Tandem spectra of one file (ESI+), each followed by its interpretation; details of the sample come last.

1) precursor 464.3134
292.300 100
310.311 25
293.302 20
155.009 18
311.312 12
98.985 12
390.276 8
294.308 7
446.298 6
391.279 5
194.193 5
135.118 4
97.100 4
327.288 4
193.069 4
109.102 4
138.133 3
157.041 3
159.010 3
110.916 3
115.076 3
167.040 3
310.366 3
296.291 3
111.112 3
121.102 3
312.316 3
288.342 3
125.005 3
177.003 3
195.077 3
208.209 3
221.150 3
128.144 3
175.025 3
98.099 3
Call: Ion C23H47NO6P+, likely [M+H]+ of C23H46NO6P; structure open. Class: Glycerophospholipids. Confidence 0.94. It comes off at 6.5 min.
Peak formulas, by exact mass: 98.985 = H4O4P+; 135.118 = C10H15+; 155.009 = C3H8O5P+; 292.300 = C20H38N+; 310.311 = C20H40NO+; 327.288 = C20H39O3+; 390.276 = C20H41NO4P+
Candidates for C23H46NO6P [M+H]+, with the chance of each: 0.14 CCCCCC=CCC=CCCCCCCCCNCCOP(=O)(O)OCC(O)CO (in silico); 0.86 not listed

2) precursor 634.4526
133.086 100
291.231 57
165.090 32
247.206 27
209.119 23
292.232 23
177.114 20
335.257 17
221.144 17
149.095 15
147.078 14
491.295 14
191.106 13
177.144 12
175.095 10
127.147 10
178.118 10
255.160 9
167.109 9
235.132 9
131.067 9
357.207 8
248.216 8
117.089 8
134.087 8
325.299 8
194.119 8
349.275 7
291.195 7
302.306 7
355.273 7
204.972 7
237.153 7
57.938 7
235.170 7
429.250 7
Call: The ion is C33H64NO10+. Confidence 0.95. It comes off at 6.7 min.
Peak formulas, by exact mass: 133.086 = C6H13O3+; 165.090 = C10H13O2+; 175.095 = C8H15O4+; 177.114 = C11H15NO+•; 191.106 = C12H15O2+; 194.119 = C11H16NO2+; 209.119 = C15H15N+•; 235.132 = C14H19O3+; 235.170 = C15H23O2+; 247.206 = C17H27O+; 255.160 = C14H23O4+; 291.195 = C18H27O3+; 291.231 = C19H31O2+; 302.306 = C18H40NO2+; 335.257 = C21H35O3+

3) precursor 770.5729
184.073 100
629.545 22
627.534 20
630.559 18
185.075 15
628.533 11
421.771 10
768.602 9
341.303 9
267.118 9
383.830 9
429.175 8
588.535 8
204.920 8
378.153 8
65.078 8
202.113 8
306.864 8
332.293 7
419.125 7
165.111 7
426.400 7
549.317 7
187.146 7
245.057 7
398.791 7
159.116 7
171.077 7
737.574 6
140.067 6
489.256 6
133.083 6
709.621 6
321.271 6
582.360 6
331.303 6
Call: Formula only (level 4): ion C43H81NO8P+; adduct uncertain. It comes off at 7.4 min.
Peak formulas, by exact mass: 159.116 = C12H15+; 165.111 = C7H17O4+; 171.077 = C5H16O4P+; 184.073 = C5H15NO4P+; 245.057 = C10H14O5P+; 267.118 = C21H15+; 332.293 = C22H38NO+; 341.303 = C21H41O3+; 588.535 = C38H70NO3+; 627.534 = C41H71O4+; 630.559 = C37H77NO4P+

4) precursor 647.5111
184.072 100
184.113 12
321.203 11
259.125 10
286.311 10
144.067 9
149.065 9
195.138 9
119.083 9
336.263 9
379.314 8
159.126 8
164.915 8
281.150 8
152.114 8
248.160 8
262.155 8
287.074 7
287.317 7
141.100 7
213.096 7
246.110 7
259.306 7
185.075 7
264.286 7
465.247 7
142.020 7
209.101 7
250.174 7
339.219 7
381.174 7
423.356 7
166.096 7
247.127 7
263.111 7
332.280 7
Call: [M+H]+ of SM 30:1;O2, C35H71N2O6P (rule-based lipid annotation). It comes off at 8.3 min.
Peak formulas, by exact mass: 184.113 = C13H14N+; 195.138 = C12H19O2+; 246.110 = C7H21NO6P+; 286.311 = C18H40NO+; 423.356 = C25H47N2O3+

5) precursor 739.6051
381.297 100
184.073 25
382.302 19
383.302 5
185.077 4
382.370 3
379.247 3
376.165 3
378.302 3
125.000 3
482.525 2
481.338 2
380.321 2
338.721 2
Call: The ion is C42H84NaO8+. Confidence 0.96. It comes off at 8.4 min.
Peak formulas, by exact mass: 184.073 = C9H12O4+•

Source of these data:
Study organism: Pseudomonas aeruginosa group
Acquired on: maXis
Run details: material: sputum (uncultured); health: cystic fibrosis
Title: WinCF pH Experiments
Keywords: cystic fibrosis
Accession: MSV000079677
